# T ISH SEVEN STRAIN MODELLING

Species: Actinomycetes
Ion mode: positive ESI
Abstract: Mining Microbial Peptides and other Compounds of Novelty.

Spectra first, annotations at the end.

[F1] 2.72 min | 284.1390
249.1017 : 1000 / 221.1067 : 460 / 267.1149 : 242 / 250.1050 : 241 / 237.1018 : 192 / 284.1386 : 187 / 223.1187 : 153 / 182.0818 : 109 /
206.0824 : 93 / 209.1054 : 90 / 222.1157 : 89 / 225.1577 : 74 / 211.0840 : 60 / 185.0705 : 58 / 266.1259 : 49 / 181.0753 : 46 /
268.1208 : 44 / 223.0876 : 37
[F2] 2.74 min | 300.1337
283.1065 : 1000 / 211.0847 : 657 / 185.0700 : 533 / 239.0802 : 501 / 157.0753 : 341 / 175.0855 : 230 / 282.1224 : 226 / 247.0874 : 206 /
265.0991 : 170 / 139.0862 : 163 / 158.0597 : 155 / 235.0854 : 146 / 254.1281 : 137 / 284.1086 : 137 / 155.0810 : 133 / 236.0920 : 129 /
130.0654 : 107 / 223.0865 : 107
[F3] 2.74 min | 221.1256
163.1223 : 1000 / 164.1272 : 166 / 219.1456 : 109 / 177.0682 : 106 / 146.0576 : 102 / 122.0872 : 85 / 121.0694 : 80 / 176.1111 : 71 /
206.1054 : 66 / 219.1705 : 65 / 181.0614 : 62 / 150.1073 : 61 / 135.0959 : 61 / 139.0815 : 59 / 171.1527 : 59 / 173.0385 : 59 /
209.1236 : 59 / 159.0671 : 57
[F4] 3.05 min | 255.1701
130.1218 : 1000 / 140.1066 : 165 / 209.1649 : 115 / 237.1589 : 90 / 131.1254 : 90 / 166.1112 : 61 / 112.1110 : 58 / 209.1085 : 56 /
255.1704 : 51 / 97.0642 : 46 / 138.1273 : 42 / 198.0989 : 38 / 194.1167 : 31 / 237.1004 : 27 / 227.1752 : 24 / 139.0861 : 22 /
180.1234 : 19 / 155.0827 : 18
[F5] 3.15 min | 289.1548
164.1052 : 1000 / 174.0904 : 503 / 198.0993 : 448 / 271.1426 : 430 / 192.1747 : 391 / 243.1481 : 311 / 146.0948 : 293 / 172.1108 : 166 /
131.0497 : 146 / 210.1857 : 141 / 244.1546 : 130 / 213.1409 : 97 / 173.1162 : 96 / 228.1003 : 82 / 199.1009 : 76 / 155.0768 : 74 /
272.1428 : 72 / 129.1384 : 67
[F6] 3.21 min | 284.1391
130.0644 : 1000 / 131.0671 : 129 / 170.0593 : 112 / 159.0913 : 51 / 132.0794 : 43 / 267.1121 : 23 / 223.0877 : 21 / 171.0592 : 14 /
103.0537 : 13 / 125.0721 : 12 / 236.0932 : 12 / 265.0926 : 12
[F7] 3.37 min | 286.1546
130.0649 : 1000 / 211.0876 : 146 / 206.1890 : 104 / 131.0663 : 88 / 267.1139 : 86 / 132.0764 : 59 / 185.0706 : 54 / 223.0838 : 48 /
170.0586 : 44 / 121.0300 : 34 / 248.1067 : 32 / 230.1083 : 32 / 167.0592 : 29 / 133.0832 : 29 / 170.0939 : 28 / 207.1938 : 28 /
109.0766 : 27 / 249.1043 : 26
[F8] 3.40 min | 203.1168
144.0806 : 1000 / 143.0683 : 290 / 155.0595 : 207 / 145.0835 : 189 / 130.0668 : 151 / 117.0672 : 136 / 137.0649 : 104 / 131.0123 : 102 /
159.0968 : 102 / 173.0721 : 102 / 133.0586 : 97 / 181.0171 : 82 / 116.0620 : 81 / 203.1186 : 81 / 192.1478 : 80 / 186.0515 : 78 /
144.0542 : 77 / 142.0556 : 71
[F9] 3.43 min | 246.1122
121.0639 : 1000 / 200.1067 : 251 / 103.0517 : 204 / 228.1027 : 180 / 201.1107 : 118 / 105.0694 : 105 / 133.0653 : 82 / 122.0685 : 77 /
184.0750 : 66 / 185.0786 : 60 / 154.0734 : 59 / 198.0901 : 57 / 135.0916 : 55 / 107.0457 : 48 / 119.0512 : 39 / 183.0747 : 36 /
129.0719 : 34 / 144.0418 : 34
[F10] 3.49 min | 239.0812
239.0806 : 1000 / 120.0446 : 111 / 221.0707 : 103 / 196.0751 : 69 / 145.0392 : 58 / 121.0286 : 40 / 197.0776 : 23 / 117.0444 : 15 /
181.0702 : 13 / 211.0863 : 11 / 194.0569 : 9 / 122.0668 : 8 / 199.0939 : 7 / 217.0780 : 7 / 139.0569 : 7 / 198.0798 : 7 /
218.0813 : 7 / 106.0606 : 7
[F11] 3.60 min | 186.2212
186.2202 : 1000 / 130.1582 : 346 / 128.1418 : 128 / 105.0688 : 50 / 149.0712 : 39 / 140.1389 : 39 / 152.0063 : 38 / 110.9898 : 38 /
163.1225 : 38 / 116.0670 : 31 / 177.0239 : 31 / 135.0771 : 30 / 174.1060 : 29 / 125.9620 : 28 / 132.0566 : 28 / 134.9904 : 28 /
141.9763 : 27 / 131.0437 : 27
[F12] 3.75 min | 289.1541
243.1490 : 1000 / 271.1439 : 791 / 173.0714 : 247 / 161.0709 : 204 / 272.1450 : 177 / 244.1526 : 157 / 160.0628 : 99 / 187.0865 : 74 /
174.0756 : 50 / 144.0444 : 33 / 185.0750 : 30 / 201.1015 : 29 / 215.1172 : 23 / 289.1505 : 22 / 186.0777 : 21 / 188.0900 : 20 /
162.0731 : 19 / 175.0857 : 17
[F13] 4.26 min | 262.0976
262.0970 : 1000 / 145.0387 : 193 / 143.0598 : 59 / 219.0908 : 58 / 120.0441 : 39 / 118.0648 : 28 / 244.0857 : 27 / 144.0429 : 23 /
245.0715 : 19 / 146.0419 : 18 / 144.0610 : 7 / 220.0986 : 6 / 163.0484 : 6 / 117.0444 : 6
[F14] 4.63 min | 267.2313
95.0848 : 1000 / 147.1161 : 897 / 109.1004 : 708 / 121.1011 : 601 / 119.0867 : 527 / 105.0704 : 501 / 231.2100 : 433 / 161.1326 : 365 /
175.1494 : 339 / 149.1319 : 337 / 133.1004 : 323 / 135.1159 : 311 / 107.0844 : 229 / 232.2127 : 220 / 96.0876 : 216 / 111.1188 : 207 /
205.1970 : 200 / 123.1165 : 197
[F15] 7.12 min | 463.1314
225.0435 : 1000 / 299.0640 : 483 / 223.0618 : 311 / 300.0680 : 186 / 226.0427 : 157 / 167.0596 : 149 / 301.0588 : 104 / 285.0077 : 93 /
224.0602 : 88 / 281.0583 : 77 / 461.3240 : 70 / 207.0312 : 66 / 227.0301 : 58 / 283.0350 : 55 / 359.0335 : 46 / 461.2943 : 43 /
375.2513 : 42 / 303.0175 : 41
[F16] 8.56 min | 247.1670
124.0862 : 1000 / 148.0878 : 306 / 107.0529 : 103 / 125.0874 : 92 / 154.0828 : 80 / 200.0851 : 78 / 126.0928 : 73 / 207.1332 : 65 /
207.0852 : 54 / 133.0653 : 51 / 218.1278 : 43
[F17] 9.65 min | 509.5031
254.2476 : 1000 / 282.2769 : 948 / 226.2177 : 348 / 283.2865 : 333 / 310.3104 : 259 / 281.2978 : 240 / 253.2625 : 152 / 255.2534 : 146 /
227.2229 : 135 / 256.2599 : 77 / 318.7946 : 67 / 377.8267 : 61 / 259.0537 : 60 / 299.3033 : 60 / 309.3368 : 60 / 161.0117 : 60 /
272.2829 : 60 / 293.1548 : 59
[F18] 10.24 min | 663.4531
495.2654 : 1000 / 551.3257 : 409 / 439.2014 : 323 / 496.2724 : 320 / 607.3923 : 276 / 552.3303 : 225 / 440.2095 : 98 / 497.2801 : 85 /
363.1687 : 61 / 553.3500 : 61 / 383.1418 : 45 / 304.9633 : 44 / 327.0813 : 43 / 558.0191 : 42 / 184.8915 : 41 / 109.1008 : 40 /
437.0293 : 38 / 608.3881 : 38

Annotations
F1 (284.1390): C16H18N3O2+; most likely C16H17N3O2 as [M+H]+. No structure assigned. Likely class: Harmala alkaloids.
Structure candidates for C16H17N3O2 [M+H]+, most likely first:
- NC(=O)C(CCO)Cc1nccc2c1[nH]c1ccccc12 (in silico), p=0.16
- none of these, p=0.84
Peaks:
- 284.1386 C16H18N3O2+ precursor
- 266.1259 C16H16N3O+ (loss of H2O)
- 249.1017 C16H13N2O+ (loss of H2O + NH3)
- 237.1018 C15H13N2O+ (loss of CH5NO)
- 221.1067 C15H13N2+ (loss of CH5NO2)
- 209.1054 C14H13N2+ (loss of C2H5NO2)
- 185.0705 C11H9N2O+ (loss of C5H9NO)
- 181.0753 C12H9N2+
F2 (300.1337): C16H18N3O3+; most likely C16H17N3O3 as [M+H]+. No structure assigned.
Structure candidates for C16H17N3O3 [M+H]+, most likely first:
- O=C1C2CC3(O)c4ccccc4NC3N2C(=O)C2CCCN12, p=0.49
- none of these, p=0.51
Peaks:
- 283.1065 C16H15N2O3+ (loss of NH3)
- 282.1224 C16H16N3O2+ (loss of H2O)
- 254.1281 C15H16N3O+ (loss of CH2O2)
- 247.0874 C16H11N2O+ (loss of 2 H2O + NH3)
- 239.0802 C14H11N2O2+ (loss of C2H7NO)
- 235.0854 C15H11N2O+ (loss of CH7NO2)
- 223.0865 C14H11N2O+ (loss of C2H7NO2)
- 211.0847 C13H11N2O+ (loss of C3H7NO2)
- 185.0700 C11H9N2O+
- 175.0855 C10H11N2O+
- 158.0597 C10H8NO+
- 157.0753 C10H9N2+
- 155.0810 C7H11N2O2+
- 139.0862 C7H11N2O+
- 130.0654 C9H8N+
F3 (221.1256): C10H18N2NaO2+; most likely C10H18N2O2 as [M+Na]+. No structure assigned. Another ion of the same compound would help confirm this.
Peaks:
- 163.1223 C10H15N2+ (loss of H3NaO2)
- 146.0576 C7H9NNaO+ (loss of C3H9NO)
F4 (255.1701): C13H23N2O3+; most likely C13H22N2O3 as [M+H]+. No structure assigned. Likely class: Carboxylic acids and derivatives.
Structure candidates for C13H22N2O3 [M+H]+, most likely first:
- CCC(C)C1C(=O)N2CCCC2C(=O)N1CCO (in silico), p=0.09
- CCC1(CC)C(=O)N2CCCC2C(=O)N1CCO (in silico), p=0.03
- CCC(C)C(O)CN1CC(=O)N2CCCC2C1=O, p=0.03
- none of these, p=0.85
Peaks:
- 255.1704 C13H23N2O3+ precursor
- 237.1589 C13H21N2O2+ (loss of H2O)
- 209.1649 C12H21N2O+ (loss of CH2O2)
- 140.1066 C8H14NO+
- 138.1273 C9H16N+
- 130.1218 C7H16NO+
- 112.1110 C7H14N+
- 97.0642 C6H9O+
F5 (289.1548): C16H21N2O3+; most likely C16H20N2O3 as [M+H]+. No structure assigned.
Structure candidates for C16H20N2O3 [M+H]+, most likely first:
- O=C1C(Cc2ccccc2)N(CCO)C(=O)C2CCCN12 (in silico), p=0.19
- none of these, p=0.81
Peaks:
- 271.1426 C16H19N2O2+ (loss of H2O)
- 243.1481 C15H19N2O+ (loss of CH2O2)
- 228.1003 C14H14NO2+ (loss of C2H7NO)
- 174.0904 C11H12NO+
- 173.1162 C9H17O3+
- 172.1108 C12H14N+
- 164.1052 C10H14NO+
- 146.0948 C10H12N+
- 131.0497 C9H7O+
F6 (284.1391): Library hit: cyclo(L-Trp-L-Pro); C16H17N3O2; [M+H]+; O=C1NC(Cc2c[nH]c3ccccc23)C(=O)N2CCCC12. Class: Carboxylic acids and derivatives.
Peaks:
- 170.0593 C11H8NO+
- 159.0913 C10H11N2+ tryptophan immonium
- 132.0794 C9H10N+ from *Cc1c[nH]c2ccccc12
- 130.0644 C9H8N+ indolylmethyl (quinolinium)
- 103.0537 C8H7+
F7 (286.1546): C16H20N3O2+; most likely C16H19N3O2 as [M+H]+. No structure assigned.
Peaks:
- 211.0876 C13H11N2O+ (loss of C3H9NO)
- 185.0706 C11H9N2O+
- 170.0586 C11H8NO+
- 132.0764 C4H10N3O2+
- 130.0649 C9H8N+
F8 (203.1168): C12H15N2O+; most likely C12H14N2O as [M+H]+. No structure assigned. Likely class: Indoles and derivatives.
Structure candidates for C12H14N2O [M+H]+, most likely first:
- N-Acetyltryptamine, CC(=O)NCCc1c[nH]c2ccccc12, p=0.43
- none of these, p=0.57
Peaks:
- 203.1186 C12H15N2O+ precursor
- 155.0595 C10H7N2+ (loss of C2H8O)
- 144.0806 C10H10N+ (loss of C2H5NO)
F9 (246.1122): Ion formula C14H16NO3+; adduct and structure open.
Peaks:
- 228.1027 C14H14NO2+ (loss of H2O)
- 200.1067 C13H14NO+ (loss of CH2O2)
- 198.0901 C13H12NO+ (loss of CH4O2)
- 184.0750 C12H10NO+ (loss of C2H6O2)
- 133.0653 C9H9O+
- 121.0639 C8H9O+
- 105.0694 C8H9+
F10 (239.0812): Ion formula C14H11N2O2+; adduct and structure open.
Peaks:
- 239.0806 C14H11N2O2+ precursor
- 221.0707 C14H9N2O+ (loss of H2O)
- 211.0863 C13H11N2O+ (loss of CO)
- 196.0751 C13H10NO+ (loss of HNCO)
- 145.0392 C8H5N2O+ (loss of C6H6O)
- 121.0286 C7H5O2+
- 120.0446 C7H6NO+
- 117.0444 C7H5N2+
F11 (186.2212): Ion formula C12H28N+; adduct and structure open. Likely class: Organonitrogen compounds.
Peaks:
- 186.2202 C12H28N+ precursor
- 130.1582 C8H20N+ (loss of C4H8)
- 128.1418 C8H18N+ (loss of C4H10)
F12 (289.1541): C16H21N2O3+; most likely C16H20N2O3 as [M+H]+. No structure assigned. Likely class: Diazanaphthalenes.
Structure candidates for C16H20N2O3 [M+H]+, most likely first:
- O=C(O)CCCCCCCc1nc(=O)c2ccccc2[nH]1 (in silico), p=0.14
- none of these, p=0.86
Peaks:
- 289.1505 C16H21N2O3+ precursor
- 271.1439 C16H19N2O2+ (loss of H2O)
- 243.1490 C15H19N2O+ (loss of CH2O2)
- 187.0865 C11H11N2O+
- 173.0714 C10H9N2O+
- 161.0709 C9H9N2O+
F13 (262.0976): C16H12N3O+; most likely C16H11N3O as [M+H]+. No structure assigned. Likely class: Diazanaphthalenes.
Structure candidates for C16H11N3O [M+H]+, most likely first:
- 2-(1H-indol-3-yl)quinazolin-4-(3H)-one, O=c1[nH]c(-c2c[nH]c3ccccc23)nc2ccccc12, p=0.18
- 2-(1H-indol-2-yl)-4aH-quinazolin-4-one, O=C1N=C(c2cc3ccccc3[nH]2)N=C2C=CC=CC12, p=0.14
- none of these, p=0.68
Peaks:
- 262.0970 C16H12N3O+ precursor
- 245.0715 C16H9N2O+ (loss of NH3)
- 244.0857 C16H10N3+ (loss of H2O)
- 219.0908 C15H11N2+ (loss of HNCO)
- 145.0387 C8H5N2O+
- 144.0429 C9H6NO+
- 143.0598 C9H7N2+
- 120.0441 C7H6NO+
- 118.0648 C8H8N+
F14 (267.2313): Ion formula C17H31O2+; adduct and structure open.
Peaks:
- 231.2100 C17H27+ (loss of 2 H2O)
- 149.1319 C11H17+
- 135.1159 C10H15+
- 133.1004 C10H13+
- 123.1165 C9H15+
- 121.1011 C9H13+
- 109.1004 C8H13+
- 107.0844 C8H11+
- 105.0704 C8H9+
- 95.0848 C7H11+
F15 (463.1314): Ion formula C23H22F3N2O3S+; adduct and structure open.
Peaks:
- 359.0335 C19H10F3O2S+
- 303.0175 C15H6F3N2S+
- 167.0596 C11H7N2+
F16 (247.1670): Ion formula C12H19N6+; adduct and structure open.
Peaks:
- 207.1332 C9H15N6+ (loss of C3H4)
- 148.0878 C8H10N3+ (loss of C4H9N3)
- 124.0862 C6H10N3+
F17 (509.5031): C32H65N2O2+; most likely C32H64N2O2 as [M+H]+. No structure assigned. Likely class: Fatty Acyls.
Structure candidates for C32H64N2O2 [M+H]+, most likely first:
- N-[2-(tetradecanoylamino)ethyl]hexadecanamide, CCCCCCCCCCCCCCCC(=O)NCCNC(=O)CCCCCCCCCCCCC, p=0.50
- none of these, p=0.50
Peaks:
- 310.3104 C20H40NO+
- 299.3033 C18H39N2O+
- 282.2769 C18H36NO+
- 254.2476 C16H32NO+
- 253.2625 C16H33N2+
- 226.2177 C14H28NO+
F18 (663.4531): Level 3: C42H63O4P | [M+H]+ | Tris(2,4-di-tert-butylphenyl)phosphate or isomer | CC(C)(C)c1ccc(OP(=O)(Oc2ccc(C(C)(C)C)cc2C(C)(C)C)Oc2ccc(C(C)(C)C)cc2C(C)(C)C)c(C(C)(C)C)c1. Compound class: Organic acids and derivatives > Organic phosphoric acids and derivatives.
Peaks:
- 607.3923 C38H56O4P+ (loss of C4H8)
- 551.3257 C34H48O4P+
- 495.2654 C30H40O4P+
- 439.2014 C26H32O4P+
- 383.1418 C22H24O4P+
